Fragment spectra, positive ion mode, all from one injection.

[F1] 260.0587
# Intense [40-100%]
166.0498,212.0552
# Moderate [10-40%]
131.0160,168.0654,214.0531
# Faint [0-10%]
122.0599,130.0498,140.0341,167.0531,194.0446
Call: Composition C10H14NO5S+; not identified further. Likely class: Carboxylic acids and derivatives. Estimated probability 0.98. RT 0.8 min.
Fragment ions: 214.0531 = C9H12NO3S+ loss of CH2O2; 212.0552 = C9H10NO5+ loss of CH4S; 194.0446 = C9H8NO4+ loss of CH6OS; 168.0654 = C8H10NO3+ loss of C2H4O2S; 166.0498 = C8H8NO3+ loss of C2H6O2S; 140.0341 = C6H6NO3+; 131.0160 = C5H7O2S+; 130.0498 = C5H8NO3+; 122.0599 = C7H8NO+

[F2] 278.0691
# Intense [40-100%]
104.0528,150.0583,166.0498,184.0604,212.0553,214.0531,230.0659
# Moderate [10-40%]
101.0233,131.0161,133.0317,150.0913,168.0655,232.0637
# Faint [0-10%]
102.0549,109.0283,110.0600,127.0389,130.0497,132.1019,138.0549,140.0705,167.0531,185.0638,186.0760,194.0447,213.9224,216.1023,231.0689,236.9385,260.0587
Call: Ion C10H16NO6S+, likely [M+H]+ of C10H15NO6S; structure open. Likely class: Carboxylic acids and derivatives. Estimated probability 0.99. RT 0.8 min.
Fragment ions: 260.0587 = C10H14NO5S+ loss of H2O; 232.0637 = C9H14NO4S+ loss of CH2O2; 230.0659 = C9H12NO6+ loss of CH4S; 214.0531 = C9H12NO3S+ loss of CH2O2 + H2O; 212.0553 = C9H10NO5+ loss of CH6OS; 194.0447 = C9H8NO4+ loss of CH8O2S; 186.0760 = C8H12NO4+ loss of C2H4O2S; 184.0604 = C8H10NO4+ loss of C2H6O2S; 168.0655 = C8H10NO3+; 166.0498 = C8H8NO3+; 150.0913 = C9H12NO+; 150.0583 = C5H12NO2S+; 140.0705 = C7H10NO2+; 138.0549 = C7H8NO2+; 133.0317 = C5H9O2S+; 132.1019 = C6H14NO2+; 131.0161 = C5H7O2S+; 130.0497 = C5H8NO3+; 127.0389 = C6H7O3+; 110.0600 = C6H8NO+; 109.0283 = C6H5O2+; 104.0528 = C4H10NS+; 102.0549 = C4H8NO2+; 101.0233 = C4H5O3+

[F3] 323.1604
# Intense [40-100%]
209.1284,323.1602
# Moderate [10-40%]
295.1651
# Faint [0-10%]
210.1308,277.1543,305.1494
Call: Ion C16H23N2O5+, likely [M+H]+ of C16H22N2O5; structure open. Estimated probability 0.77. RT 2.7 min.
Fragment ions: 323.1602 = C16H23N2O5+ (precursor); 305.1494 = C16H21N2O4+ loss of H2O; 295.1651 = C15H23N2O4+ loss of CO; 277.1543 = C15H21N2O3+ loss of CH2O2; 209.1284 = C11H17N2O2+

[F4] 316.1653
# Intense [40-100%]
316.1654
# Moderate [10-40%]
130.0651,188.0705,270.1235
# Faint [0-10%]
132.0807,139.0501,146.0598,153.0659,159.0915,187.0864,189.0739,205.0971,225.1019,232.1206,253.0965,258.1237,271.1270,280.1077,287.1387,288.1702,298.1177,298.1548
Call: Ion C17H22N3O3+, likely [M+H]+ of C17H21N3O3; structure open. Likely class: Carboxylic acids and derivatives. Estimated probability 0.88. RT 2.7 min.
Possible structures (probability): O=C(NC1CCCC1)NC(Cc1c[nH]c2ccccc12)C(=O)O as [M+H]+: 0.11; CC=CC=CC(=O)NC(Cc1c[nH]c2ccccc12)C(=O)O as [M+NH4]+: 0.04; CC1CNC(C(=O)NC(Cc2c[nH]c3ccccc23)C(=O)O)C1 as [M+H]+: 0.03; other: 0.82
Fragment ions: 316.1654 = C17H22N3O3+ (precursor); 298.1548 = C17H20N3O2+ loss of H2O; 288.1702 = C16H22N3O2+ loss of CO; 287.1387 = C16H19N2O3+ loss of CH3N; 270.1235 = C15H16N3O2+ loss of C2H6O; 258.1237 = C14H16N3O2+ loss of C3H6O; 253.0965 = C15H13N2O2+ loss of C2H9NO; 225.1019 = C14H13N2O+ loss of C3H9NO2; 205.0971 = C11H13N2O2+; 188.0705 = C11H10NO2+; 187.0864 = C11H11N2O+; 159.0915 = C10H11N2+; 153.0659 = C7H9N2O2+; 146.0598 = C9H8NO+; 139.0501 = C6H7N2O2+; 132.0807 = C9H10N+; 130.0651 = C9H8N+

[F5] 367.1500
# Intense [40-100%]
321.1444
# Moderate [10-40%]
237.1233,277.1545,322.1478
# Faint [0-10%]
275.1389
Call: Ion C17H23N2O7+, likely [M+H]+ of C17H22N2O7; structure open. Likely class: Carboxylic acids and derivatives. Estimated probability 0.94. RT 2.8 min.
Fragment ions: 321.1444 = C16H21N2O5+ loss of CH2O2; 277.1545 = C15H21N2O3+ loss of C2H2O4; 275.1389 = C15H19N2O3+ loss of C2H4O4; 237.1233 = C12H17N2O3+

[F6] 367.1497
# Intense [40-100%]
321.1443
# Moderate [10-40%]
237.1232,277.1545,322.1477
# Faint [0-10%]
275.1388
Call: Ion C17H23N2O7+, likely [M+H]+ of C17H22N2O7; structure open. Likely class: Carboxylic acids and derivatives. Estimated probability 0.94. RT 3.2 min.
Fragment ions: 321.1443 = C16H21N2O5+ loss of CH2O2; 277.1545 = C15H21N2O3+ loss of C2H2O4; 275.1388 = C15H19N2O3+ loss of C2H4O4; 237.1232 = C12H17N2O3+

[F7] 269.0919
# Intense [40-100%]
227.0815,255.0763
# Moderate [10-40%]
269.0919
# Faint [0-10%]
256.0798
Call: Ion C15H13N2O3+, likely [M+H]+ of C15H12N2O3; structure open. Likely class: Harmala alkaloids. Estimated probability 0.98. RT 5.8 min.
Possible structures for C15H12N2O3 [M+H]+ (probability): COC(=O)c1cc2c([nH]c3ccccc32)c(C(C)=O)n1: 0.25; COC(=O)c1cc2c([nH]c3ccccc32)c(C=CO)n1 (in silico): 0.05; COC(=O)c1nc(C=O)c2[nH]c3ccccc3c2c1C: 0.05; other: 0.65
Fragment ions: 269.0919 = C15H13N2O3+ (precursor); 255.0763 = C14H11N2O3+ loss of CH2; 227.0815 = C13H11N2O2+ loss of C2H2O

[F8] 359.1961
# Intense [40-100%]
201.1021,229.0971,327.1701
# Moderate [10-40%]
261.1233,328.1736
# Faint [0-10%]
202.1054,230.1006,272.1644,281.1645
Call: Ion C20H27N2O4+, likely [M+H]+ of C20H26N2O4; structure open. Estimated probability 0.96. RT 6.2 min.
Fragment ions: 327.1701 = C19H23N2O3+ loss of CH4O; 281.1645 = C18H21N2O+ loss of C2H6O3; 272.1644 = C17H22NO2+ loss of C3H5NO2; 261.1233 = C14H17N2O3+ loss of C6H10O; 229.0971 = C13H13N2O2+; 201.1021 = C12H13N2O+

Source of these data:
Sample origin: Streptomyces sp.
Acquired on: Q Exactive
This injection: extract: methanol; material: culture extract; time: 14 days; medium: ISP-2 agar; method: C18 reversed phase, positive mode DDA, Q Exactive
Data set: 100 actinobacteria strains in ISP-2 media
